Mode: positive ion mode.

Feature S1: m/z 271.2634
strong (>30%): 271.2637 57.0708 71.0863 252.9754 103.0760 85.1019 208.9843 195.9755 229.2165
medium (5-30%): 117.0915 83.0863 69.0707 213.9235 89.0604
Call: C17H35O2+; most likely C17H34O2 as [M+H]+. No structure assigned. Likely class: Fatty Acyls. Elutes at 165 s.
Peaks:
57.0708: C4H9+
69.0707: C5H9+
71.0863: C5H11+
83.0863: C6H11+
85.1019: C6H13+
103.0760: C5H11O2+
117.0915: C6H13O2+
229.2165: C14H29O2+ (loss of C3H6)
271.2637: precursor
Candidates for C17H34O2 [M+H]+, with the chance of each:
0.36 Methyl hexadecanoate, CCCCCCCCCCCCCCCC(=O)OC
0.64 something else

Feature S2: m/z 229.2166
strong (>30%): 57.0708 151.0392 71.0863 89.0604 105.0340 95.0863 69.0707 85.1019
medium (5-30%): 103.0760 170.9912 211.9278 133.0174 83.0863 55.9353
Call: C14H29O2+; most likely C14H28O2 as [M+H]+. No structure assigned. Elutes at 167 s.
Peaks:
57.0708: C4H9+
69.0707: C5H9+
71.0863: C5H11+
83.0863: C6H11+
85.1019: C6H13+
95.0863: C7H11+
103.0760: C5H11O2+

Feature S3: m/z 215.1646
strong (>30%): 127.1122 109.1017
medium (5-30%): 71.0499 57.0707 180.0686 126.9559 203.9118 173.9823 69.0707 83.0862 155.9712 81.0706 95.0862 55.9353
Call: C12H23O3+; most likely C12H22O3 as [M+H]+. No structure assigned. Elutes at 168 s.
Peaks:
57.0707: C4H9+
69.0707: C5H9+
71.0499: C4H7O+
81.0706: C6H9+
83.0862: C6H11+
95.0862: C7H11+
109.1017: C8H13+
127.1122: C8H15O+ (loss of C4H8O2)

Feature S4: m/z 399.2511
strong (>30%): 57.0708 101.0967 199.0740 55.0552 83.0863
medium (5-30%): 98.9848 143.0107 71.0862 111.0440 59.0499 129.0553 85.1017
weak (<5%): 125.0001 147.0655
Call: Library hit: Tri(butoxyethyl)phosphate; C18H39O7P; [M+H]+; C(CCC)OCCOP(=O)(OCCOCCCC)OCCOCCCC. Class: Organic acids and derivatives / Organic phosphoric acids and derivatives. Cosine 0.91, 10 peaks. Elutes at 171 s.
Peaks:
55.0552: C4H7+
57.0708: C4H9+
59.0499: C3H7O+
83.0863: C6H11+
98.9848: H4O4P+
101.0967: C6H13O+
125.0001: C2H6O4P+
143.0107: C2H8O5P+
199.0740: C6H16O5P+

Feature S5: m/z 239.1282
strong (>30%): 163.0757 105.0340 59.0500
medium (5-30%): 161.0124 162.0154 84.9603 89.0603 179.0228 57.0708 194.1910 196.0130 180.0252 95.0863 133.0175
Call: Composition C13H19O4+; not identified further. Likely class: Benzene and substituted derivatives. Elutes at 178 s.
Peaks:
57.0708: C4H9+
59.0500: C3H7O+
89.0603: C4H9O2+
95.0863: C7H11+
105.0340: C7H5O+
163.0757: C10H11O2+ (loss of C3H8O2)

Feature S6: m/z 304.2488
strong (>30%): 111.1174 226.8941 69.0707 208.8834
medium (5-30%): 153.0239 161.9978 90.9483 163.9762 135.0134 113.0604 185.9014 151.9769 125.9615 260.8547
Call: C16H34NO4+; most likely C16H30O4 as [M+NH4]+. No structure assigned. Elutes at 181 s.
Peaks:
69.0707: C5H9+
111.1174: C8H15+
113.0604: C6H9O2+

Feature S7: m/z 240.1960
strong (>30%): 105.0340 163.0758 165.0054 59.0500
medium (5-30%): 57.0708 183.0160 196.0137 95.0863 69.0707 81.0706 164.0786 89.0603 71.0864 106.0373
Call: C14H26NO2+; most likely C14H22O2 as [M+NH4]+. No structure assigned. Elutes at 184 s.
Peaks:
57.0708: C4H9+
59.0500: C3H7O+
69.0707: C5H9+
71.0864: C5H11+
81.0706: C6H9+
95.0863: C7H11+
105.0340: C7H5O+

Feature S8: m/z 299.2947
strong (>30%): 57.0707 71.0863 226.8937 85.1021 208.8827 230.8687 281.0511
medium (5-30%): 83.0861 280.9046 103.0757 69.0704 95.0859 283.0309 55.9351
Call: C19H39O2+; most likely C19H38O2 as [M+H]+. No structure assigned. Elutes at 184 s.
Peaks:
57.0707: C4H9+
69.0704: C5H9+
71.0863: C5H11+
83.0861: C6H11+
85.1021: C6H13+
95.0859: C7H11+
103.0757: C5H11O2+

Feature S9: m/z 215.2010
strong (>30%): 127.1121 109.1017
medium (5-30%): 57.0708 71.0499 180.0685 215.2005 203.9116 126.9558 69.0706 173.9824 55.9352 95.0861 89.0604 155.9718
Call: C13H27O2+; most likely C13H26O2 as [M+H]+. No structure assigned. Elutes at 190 s.
Peaks:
57.0708: C4H9+
69.0706: C5H9+
71.0499: C4H7O+
95.0861: C7H11+
109.1017: C8H13+
127.1121: C8H15O+ (loss of C5H12O)
215.2005: precursor

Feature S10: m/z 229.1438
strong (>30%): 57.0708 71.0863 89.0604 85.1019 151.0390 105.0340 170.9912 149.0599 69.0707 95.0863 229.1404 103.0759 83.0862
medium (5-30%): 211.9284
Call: C12H21O4+; most likely C12H20O4 as [M+H]+. No structure assigned. Elutes at 190 s.
Peaks:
57.0708: C4H9+
69.0707: C5H9+
71.0863: C5H11+
83.0862: C6H11+
85.1019: C6H13+
89.0604: C4H9O2+
95.0863: C7H11+
103.0759: C5H11O2+
105.0340: C7H5O+
149.0599: C9H9O2+ (loss of C3H12O2)

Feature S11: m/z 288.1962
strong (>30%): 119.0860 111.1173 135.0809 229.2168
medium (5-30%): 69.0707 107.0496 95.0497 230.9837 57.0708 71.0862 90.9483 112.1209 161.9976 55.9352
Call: C18H26NO2+; most likely C18H22O2 as [M+NH4]+. No structure assigned. Elutes at 191 s.
Peaks:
57.0708: C4H9+
69.0707: C5H9+
71.0862: C5H11+
95.0497: C6H7O+
107.0496: C7H7O+
111.1173: C8H15+
119.0860: C9H11+
135.0809: C9H11O+

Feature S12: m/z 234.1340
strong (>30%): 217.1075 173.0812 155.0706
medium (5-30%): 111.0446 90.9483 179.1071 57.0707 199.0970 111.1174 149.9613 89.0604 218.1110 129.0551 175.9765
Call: Composition C10H20NO5+; not identified further. Elutes at 195 s.
Peaks:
57.0707: C4H9+
89.0604: C4H9O2+
111.0446: C6H7O2+
111.1174: C8H15+
129.0551: C6H9O3+
155.0706: C8H11O3+ (loss of C2H9NO2)
173.0812: C8H13O4+ (loss of C2H7NO)
199.0970: C10H15O4+ (loss of H2O + NH3)
217.1075: C10H17O5+ (loss of NH3)

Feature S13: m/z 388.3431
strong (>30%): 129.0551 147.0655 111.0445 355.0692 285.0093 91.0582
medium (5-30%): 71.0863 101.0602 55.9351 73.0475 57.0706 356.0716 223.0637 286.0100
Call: C22H46NO4+; most likely C22H42O4 as [M+NH4]+. No structure assigned. Likely class: Fatty Acyls. Elutes at 197 s.
Peaks:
57.0706: C4H9+
71.0863: C5H11+
101.0602: C5H9O2+
111.0445: C6H7O2+
129.0551: C6H9O3+
147.0655: C6H11O4+
Candidates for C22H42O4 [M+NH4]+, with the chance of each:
0.18 Di(2-ethylhexyl) adipate, CCCCC(CC)COC(=O)CCCCC(=O)OCC(CC)CCCC
0.08 6-hexadecan-7-yloxy-6-oxohexanoic acid, CCCCCCCCCC(CCCCCC)OC(=O)CCCCC(=O)O
0.07 dioctan-2-yl hexanedioate, CCCCCCC(C)OC(=O)CCCCC(=O)OC(C)CCCCCC
0.04 Dioctyl adipate, CCCCCCCCOC(=O)CCCCC(=O)OCCCCCCCC
0.63 something else

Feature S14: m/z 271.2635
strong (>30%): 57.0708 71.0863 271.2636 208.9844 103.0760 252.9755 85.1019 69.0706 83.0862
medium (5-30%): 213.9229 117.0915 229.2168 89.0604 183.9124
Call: C17H35O2+; most likely C17H34O2 as [M+H]+. No structure assigned. Likely class: Fatty Acyls. Elutes at 198 s.
Peaks:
57.0708: C4H9+
69.0706: C5H9+
71.0863: C5H11+
83.0862: C6H11+
85.1019: C6H13+
103.0760: C5H11O2+
117.0915: C6H13O2+
229.2168: C14H29O2+ (loss of C3H6)
271.2636: precursor
Candidates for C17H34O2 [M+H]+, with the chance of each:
0.36 Methyl hexadecanoate, CCCCCCCCCCCCCCCC(=O)OC
0.64 something else

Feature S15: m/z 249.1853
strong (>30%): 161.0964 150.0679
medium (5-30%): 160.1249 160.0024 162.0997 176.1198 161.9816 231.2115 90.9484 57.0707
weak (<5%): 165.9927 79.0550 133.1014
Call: C16H25O2+; most likely C16H24O2 as [M+H]+. No structure assigned. Elutes at 198 s.
Peaks:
57.0707: C4H9+
79.0550: C6H7+
133.1014: C10H13+
150.0679: C9H10O2+•
160.1249: C12H16+•
161.0964: C11H13O+ (loss of C5H12O)

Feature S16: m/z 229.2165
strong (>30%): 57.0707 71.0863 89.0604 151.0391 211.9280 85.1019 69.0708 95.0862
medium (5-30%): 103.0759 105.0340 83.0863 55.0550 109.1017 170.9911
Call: C14H29O2+; most likely C14H28O2 as [M+H]+. No structure assigned. Elutes at 199 s.
Peaks:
55.0550: C4H7+
57.0707: C4H9+
69.0708: C5H9+
71.0863: C5H11+
83.0863: C6H11+
85.1019: C6H13+
95.0862: C7H11+
103.0759: C5H11O2+
109.1017: C8H13+

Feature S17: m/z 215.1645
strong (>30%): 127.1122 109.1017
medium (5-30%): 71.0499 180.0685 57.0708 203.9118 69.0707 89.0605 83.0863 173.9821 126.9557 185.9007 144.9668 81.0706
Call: C12H23O3+; most likely C12H22O3 as [M+H]+. No structure assigned. Elutes at 201 s.
Peaks:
57.0708: C4H9+
69.0707: C5H9+
71.0499: C4H7O+
81.0706: C6H9+
83.0863: C6H11+
109.1017: C8H13+
127.1122: C8H15O+ (loss of C4H8O2)

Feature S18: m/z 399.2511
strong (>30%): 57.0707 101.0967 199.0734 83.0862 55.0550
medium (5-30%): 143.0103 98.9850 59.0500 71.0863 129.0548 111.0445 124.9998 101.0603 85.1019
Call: Tri(butoxyethyl)phosphate, C18H39O7P, [M+H]+, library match (level 2). SMILES CCCCOCCOP(=O)(OCCOCCCC)OCCOCCCC. Class: Organic phosphoric acids and derivatives. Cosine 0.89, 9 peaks. Elutes at 202 s.
Peaks:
55.0550: C4H7+
57.0707: C4H9+ (piece *CCCC)
59.0500: C3H7O+
83.0862: C6H11+
98.9850: H4O4P+
101.0967: C6H13O+ (piece *CCOCCCC)
124.9998: C2H6O4P+
143.0103: C2H8O5P+
199.0734: C6H16O5P+

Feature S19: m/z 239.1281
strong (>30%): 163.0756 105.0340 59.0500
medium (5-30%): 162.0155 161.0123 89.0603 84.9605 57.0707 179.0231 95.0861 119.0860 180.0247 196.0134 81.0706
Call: Composition C13H19O4+; not identified further. Likely class: Benzene and substituted derivatives. Elutes at 212 s.
Peaks:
57.0707: C4H9+
59.0500: C3H7O+
81.0706: C6H9+
89.0603: C4H9O2+
95.0861: C7H11+
105.0340: C7H5O+
119.0860: C9H11+
163.0756: C10H11O2+ (loss of C3H8O2)

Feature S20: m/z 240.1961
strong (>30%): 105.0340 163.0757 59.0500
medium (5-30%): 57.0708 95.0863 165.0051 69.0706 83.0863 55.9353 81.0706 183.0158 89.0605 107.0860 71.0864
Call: C14H26NO2+; most likely C14H22O2 as [M+NH4]+. No structure assigned. Elutes at 217 s.
Peaks:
57.0708: C4H9+
59.0500: C3H7O+
69.0706: C5H9+
71.0864: C5H11+
81.0706: C6H9+
83.0863: C6H11+
95.0863: C7H11+
105.0340: C7H5O+
107.0860: C8H11+

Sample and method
Source given for the study: environmental samples
Study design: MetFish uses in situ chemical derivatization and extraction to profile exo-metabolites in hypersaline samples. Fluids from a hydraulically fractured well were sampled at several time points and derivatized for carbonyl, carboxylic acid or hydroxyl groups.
Method: amino acid targeted analysis
Material: fracking fluid
Title: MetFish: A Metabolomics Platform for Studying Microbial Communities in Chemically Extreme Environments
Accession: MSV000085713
